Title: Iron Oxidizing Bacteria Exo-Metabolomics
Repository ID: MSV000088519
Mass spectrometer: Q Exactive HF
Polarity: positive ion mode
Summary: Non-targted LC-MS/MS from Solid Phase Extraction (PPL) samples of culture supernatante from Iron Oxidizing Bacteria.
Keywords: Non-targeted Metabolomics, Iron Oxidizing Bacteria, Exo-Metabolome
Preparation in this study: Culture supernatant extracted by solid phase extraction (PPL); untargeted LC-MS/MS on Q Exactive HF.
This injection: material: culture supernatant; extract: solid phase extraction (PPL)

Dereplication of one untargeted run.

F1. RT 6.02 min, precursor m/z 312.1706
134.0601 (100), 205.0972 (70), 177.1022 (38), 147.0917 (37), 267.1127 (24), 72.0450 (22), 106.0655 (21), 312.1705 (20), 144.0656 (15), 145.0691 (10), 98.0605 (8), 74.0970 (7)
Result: Main product ions: 205.0972 C11H13N2O2+, 177.1022 C10H13N2O+, 134.0601 C8H8NO+. Ion formula C18H22N3O2+; adduct and structure open. (p = 0.93)

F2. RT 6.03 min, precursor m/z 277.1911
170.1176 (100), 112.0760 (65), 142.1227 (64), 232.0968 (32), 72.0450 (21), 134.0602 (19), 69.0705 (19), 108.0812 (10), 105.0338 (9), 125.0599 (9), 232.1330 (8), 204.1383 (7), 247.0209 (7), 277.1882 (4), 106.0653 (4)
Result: Peaks explained: 170.1176 C9H16NO2+, 142.1227 C8H16NO+, 134.0602 C8H8NO+, 112.0760 C6H10NO+, 72.0450 C3H6NO+, 69.0705 C5H9+. Ion C16H25N2O2+, likely [M+H]+ of C16H24N2O2; structure open. Likely class: Benzene and substituted derivatives. (p = 0.98).
Ranked candidates for C16H24N2O2 [M+H]+: N',N'-dimethyl-N-(4-methylphenyl)heptanediamide, Cc1ccc(NC(=O)CCCCCC(=O)N(C)C)cc1: 10%; N,N,N'-trimethyl-N'-phenylheptanediamide, CN(C)C(=O)CCCCCC(=O)N(C)c1ccccc1: 7%; something else: 83%

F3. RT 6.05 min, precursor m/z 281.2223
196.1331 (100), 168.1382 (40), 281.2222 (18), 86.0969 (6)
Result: Fragments: 196.1331 C11H18NO2+, 168.1382 C10H18NO+, 86.0969 C5H12N+. Ion C16H29N2O2+, likely [M+H]+ of C16H28N2O2; structure open. (p = 0.92).
Ranked candidates for C16H28N2O2 [M+H]+: 1,6-di(piperidin-1-yl)hexane-1,6-dione, O=C(CCCCC(=O)N1CCCCC1)N1CCCCC1: 49%; 3-methyl-1,5-di(piperidin-1-yl)pentane-1,5-dione, CC(CC(=O)N1CCCCC1)CC(=O)N1CCCCC1: 13%; something else: 38%

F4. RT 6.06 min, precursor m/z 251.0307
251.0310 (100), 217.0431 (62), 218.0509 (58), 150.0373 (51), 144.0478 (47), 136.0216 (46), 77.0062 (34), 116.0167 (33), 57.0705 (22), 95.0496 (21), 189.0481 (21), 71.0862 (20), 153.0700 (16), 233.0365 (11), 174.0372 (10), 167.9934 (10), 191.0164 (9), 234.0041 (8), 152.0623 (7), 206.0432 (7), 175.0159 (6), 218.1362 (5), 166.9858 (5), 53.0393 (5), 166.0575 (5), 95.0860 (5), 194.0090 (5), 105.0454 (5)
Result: Assigned ions: 217.0431 C11H9N2OS+, 150.0373 C8H8NS+, 136.0216 C7H6NS+. Ion formula C11H11N2OS2+; adduct and structure open. Likely class: Benzothiazoles. (p = 0.96)

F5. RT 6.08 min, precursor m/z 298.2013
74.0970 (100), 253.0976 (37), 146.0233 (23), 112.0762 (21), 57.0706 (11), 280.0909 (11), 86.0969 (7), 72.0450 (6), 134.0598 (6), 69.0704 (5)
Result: Fragments: 112.0762 C6H10NO+, 86.0969 C5H12N+, 74.0970 C4H12N+, 57.0706 C4H9+. Ion formula C16H28NO4+; adduct and structure open. (p = 0.99)

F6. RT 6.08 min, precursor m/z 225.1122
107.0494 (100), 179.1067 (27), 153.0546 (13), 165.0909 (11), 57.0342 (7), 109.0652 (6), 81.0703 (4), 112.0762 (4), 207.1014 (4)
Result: Main product ions: 179.1067 C11H15O2+, 165.0909 C10H13O2+, 153.0546 C8H9O3+, 109.0652 C7H9O+, 107.0494 C7H7O+, 57.0342 C3H5O+. Ion C12H17O4+, likely [M+H]+ of C12H16O4; structure open. (p = 0.96)

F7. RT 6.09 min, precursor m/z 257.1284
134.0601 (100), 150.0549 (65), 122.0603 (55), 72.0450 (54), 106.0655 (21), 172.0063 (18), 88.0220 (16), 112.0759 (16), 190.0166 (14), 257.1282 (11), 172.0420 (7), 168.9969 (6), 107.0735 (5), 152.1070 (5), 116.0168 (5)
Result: Assigned ions: 150.0549 C8H8NO2+, 134.0601 C8H8NO+, 122.0603 C7H8NO+, 112.0759 C6H10NO+, 106.0655 C7H8N+, 72.0450 C3H6NO+. Ion formula C15H17N2O2+; adduct and structure open. (p = 1.00)

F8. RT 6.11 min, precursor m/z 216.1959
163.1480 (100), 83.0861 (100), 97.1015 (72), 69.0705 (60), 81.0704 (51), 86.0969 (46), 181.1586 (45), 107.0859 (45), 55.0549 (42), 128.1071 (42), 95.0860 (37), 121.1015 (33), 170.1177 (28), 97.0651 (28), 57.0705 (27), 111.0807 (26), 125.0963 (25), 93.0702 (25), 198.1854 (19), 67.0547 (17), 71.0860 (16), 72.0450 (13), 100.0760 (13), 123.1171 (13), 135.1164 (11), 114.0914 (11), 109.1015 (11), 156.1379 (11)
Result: Peaks explained: 163.1480 C12H19+, 97.1015 C7H13+, 83.0861 C6H11+. Ion formula C12H26NO2+; adduct and structure open. Likely class: Fatty Acyls. (p = 1.00).
Ranked candidates for C12H25NO2 [M+H]+: 12-hydroxydodecanamide, NC(=O)CCCCCCCCCCCO: 15%; 3-hydroxydodecanamide, CCCCCCCCCC(O)CC(N)=O: 7%; something else: 78%

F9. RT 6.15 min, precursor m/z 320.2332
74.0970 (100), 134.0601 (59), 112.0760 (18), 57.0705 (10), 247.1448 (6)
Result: Ion formula probably C18H30N3O2+. (p = 0.56)

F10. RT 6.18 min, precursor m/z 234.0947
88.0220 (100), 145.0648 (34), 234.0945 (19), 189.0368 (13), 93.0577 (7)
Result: Fragments: 189.0368 C11H9OS+, 145.0648 C10H9O+, 88.0220 C3H6NS+. Ion formula probably C13H16NOS+. (p = 0.69).
Ranked candidates for C13H15NOS [M+H]+: CN(C)C(=S)C(=O)c1ccc2c(c1)CCC2 (in silico): 11%; something else: 89%

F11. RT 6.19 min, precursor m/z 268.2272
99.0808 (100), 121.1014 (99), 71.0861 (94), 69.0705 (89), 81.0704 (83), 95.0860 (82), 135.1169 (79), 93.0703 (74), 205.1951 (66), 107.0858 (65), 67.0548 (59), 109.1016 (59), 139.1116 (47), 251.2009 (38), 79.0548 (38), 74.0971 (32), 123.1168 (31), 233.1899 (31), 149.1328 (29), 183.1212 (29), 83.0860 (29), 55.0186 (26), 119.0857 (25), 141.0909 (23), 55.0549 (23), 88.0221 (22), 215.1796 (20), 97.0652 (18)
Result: Assigned ions: 121.1014 C9H13+, 99.0808 C6H11O+. Ion formula C16H30NO2+; adduct and structure open. (p = 0.97)

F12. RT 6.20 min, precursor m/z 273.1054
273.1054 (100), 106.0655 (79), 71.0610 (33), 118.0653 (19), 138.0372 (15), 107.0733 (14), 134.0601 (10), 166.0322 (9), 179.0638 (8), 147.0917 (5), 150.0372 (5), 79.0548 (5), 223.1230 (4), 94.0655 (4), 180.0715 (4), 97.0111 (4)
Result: Fragments: 166.0322 C8H8NOS+, 138.0372 C7H8NS+, 134.0601 C8H8NO+, 118.0653 C8H8N+, 106.0655 C7H8N+, 71.0610 C3H7N2+. Ion C15H17N2OS+, likely [M+H]+ of C15H16N2OS; structure open. (p = 0.82)

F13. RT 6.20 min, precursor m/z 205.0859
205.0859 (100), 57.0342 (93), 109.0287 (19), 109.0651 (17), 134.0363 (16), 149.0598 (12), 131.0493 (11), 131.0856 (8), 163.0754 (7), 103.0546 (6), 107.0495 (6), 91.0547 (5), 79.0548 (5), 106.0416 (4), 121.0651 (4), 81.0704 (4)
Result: Fragments: 149.0598 C9H9O2+, 109.0651 C7H9O+, 109.0287 C6H5O2+, 57.0342 C3H5O+. Ion formula C12H13O3+; adduct and structure open. (p = 1.00)

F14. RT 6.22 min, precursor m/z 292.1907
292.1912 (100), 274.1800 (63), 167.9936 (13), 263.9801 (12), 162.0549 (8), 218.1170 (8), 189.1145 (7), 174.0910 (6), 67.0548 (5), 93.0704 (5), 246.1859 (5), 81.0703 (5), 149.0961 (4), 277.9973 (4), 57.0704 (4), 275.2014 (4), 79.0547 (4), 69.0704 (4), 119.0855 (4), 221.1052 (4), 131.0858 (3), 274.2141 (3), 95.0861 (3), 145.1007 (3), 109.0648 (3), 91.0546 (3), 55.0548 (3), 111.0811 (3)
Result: Fragments: 274.1800 C17H24NO2+, 174.0910 C11H12NO+, 162.0549 C9H8NO2+. Ion C17H26NO3+, likely [M+H]+ of C17H25NO3; structure open. (p = 0.92)

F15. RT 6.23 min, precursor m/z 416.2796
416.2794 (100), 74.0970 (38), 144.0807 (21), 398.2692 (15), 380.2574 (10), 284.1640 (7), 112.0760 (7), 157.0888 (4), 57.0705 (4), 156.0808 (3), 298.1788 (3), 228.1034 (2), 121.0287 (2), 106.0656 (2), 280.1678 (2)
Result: Fragments: 398.2692 C25H36NO3+, 144.0807 C10H10N+, 74.0970 C4H12N+. Ion formula C25H38NO4+; adduct and structure open. (p = 0.98)

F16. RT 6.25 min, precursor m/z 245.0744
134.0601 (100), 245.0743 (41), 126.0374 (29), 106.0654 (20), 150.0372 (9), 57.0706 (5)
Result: Ion formula C13H13N2OS+; adduct and structure open. (p = 0.94)

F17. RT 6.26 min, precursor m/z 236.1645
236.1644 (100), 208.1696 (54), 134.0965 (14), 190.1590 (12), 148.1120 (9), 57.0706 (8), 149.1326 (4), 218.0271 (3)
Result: Peaks explained: 208.1696 C13H22NO+, 190.1590 C13H20N+, 148.1120 C10H14N+, 134.0965 C9H12N+. Ion C14H22NO2+, likely [M+H]+ of C14H21NO2; structure open. Likely class: Pyridines and derivatives. (p = 0.98)

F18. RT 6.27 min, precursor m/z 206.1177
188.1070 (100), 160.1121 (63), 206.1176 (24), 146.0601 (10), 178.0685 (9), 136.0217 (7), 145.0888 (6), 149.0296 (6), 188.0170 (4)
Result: Fragment formulas: 188.1070 C12H14NO+, 160.1121 C11H14N+, 146.0601 C9H8NO+. Ion C12H16NO2+, likely [M+H]+ of C12H15NO2; structure open. (p = 0.92)

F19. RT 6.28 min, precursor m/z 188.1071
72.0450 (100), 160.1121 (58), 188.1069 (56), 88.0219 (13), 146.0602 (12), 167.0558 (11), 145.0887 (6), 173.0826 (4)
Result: Fragment formulas: 160.1121 C11H14N+, 146.0602 C9H8NO+, 72.0450 C3H6NO+. Ion formula C12H14NO+; adduct and structure open. (p = 0.93)

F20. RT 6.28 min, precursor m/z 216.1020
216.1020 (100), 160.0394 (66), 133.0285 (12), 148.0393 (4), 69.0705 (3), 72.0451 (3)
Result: Peaks explained: 160.0394 C9H6NO2+, 148.0393 C8H6NO2+, 133.0285 C8H5O2+. Ion formula C13H14NO2+; adduct and structure open. Likely class: Isoindoles and derivatives. (p = 0.99).
Ranked candidates: 2-pent-4-enylisoindole-1,3-dione, C=CCCCN1C(=O)c2ccccc2C1=O as [M+H]+: 14%; 2-(piperidine-1-carbonyl)benzoic acid, O=C(O)c1ccccc1C(=O)N1CCCCC1 as [M+H-H2O]+: 12%; 2-(3-methylbut-2-enyl)isoindole-1,3-dione, CC(C)=CCN1C(=O)c2ccccc2C1=O as [M+H]+: 3%; something else: 71%

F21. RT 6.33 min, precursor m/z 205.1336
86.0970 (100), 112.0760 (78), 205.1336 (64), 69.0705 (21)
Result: Fragment formulas: 112.0760 C6H10NO+, 86.0970 C5H12N+, 69.0705 C5H9+. Ion formula C12H17N2O+; adduct and structure open. Likely class: Benzene and substituted derivatives. (p = 1.00)

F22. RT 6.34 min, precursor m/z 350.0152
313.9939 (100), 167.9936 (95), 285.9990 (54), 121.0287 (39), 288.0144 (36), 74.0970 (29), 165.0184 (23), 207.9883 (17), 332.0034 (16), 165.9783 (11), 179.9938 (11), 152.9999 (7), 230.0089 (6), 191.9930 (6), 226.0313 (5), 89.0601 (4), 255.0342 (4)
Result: Ion C15H12NO5S2+, likely [M+H]+ of C15H11NO5S2; structure open. (p = 0.91)
